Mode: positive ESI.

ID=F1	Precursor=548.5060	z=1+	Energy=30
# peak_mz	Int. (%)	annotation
107.0495	100	C7H7O+
149.0603	80	C9H9O2+
167.0709	30	C9H11O3+
419.3537	23	C27H47O3+
163.1124	12	C11H15O+
205.1228	5	C13H17O2+
219.1754	4	C15H23O+
71.0859	4
85.1018	3
121.0652	3
196.9417	2
475.4188	2
Annotation: Ion formula C35H66NO3+; adduct and structure open. Likely class: Fatty Acyls. (p = 0.99). Elutes at 413 s.

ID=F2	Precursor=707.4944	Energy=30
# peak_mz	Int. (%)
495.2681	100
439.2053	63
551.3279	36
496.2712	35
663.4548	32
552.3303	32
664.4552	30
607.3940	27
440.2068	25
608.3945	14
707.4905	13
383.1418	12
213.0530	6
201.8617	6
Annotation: Unknown. Elutes at 361 s.

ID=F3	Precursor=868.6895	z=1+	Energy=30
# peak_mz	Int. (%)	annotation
868.6885	100	precursor
502.3374	1	C24H49NNaO8+
217.1617	1
706.6353	1	C42H85NNaO5+
Annotation: [M+Na]+ of HexCer 42:0;O4, C48H95NO10. Another ion of the same compound would help confirm this. (p = 0.91). Elutes at 438 s.

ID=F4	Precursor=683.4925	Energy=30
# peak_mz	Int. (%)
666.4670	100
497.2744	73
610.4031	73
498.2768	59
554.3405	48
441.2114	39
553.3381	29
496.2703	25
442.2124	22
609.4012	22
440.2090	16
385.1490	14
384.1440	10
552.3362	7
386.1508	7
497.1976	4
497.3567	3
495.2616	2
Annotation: Unassigned. Elutes at 364 s.

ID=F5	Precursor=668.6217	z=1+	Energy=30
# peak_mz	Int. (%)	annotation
283.2642	100	C18H35O2+
311.2955	97	C20H39O2+
668.6215	75	precursor
71.0860	2
83.0858	1
109.1017	1
95.0858	1
Annotation: Ion formula C41H82NO5+; adduct and structure open. (p = 0.96). Elutes at 355 s.

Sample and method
Organism: Homo sapiens
MS platform: Thermo Q Exactive Plus Orbitrap
Study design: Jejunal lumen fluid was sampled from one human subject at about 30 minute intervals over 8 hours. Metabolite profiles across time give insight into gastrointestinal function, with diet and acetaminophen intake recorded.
Sample metadata: method: CSH, positive mode; material: jejunum lumen supernatant; time: time point 13; factor: Time point 13
Study: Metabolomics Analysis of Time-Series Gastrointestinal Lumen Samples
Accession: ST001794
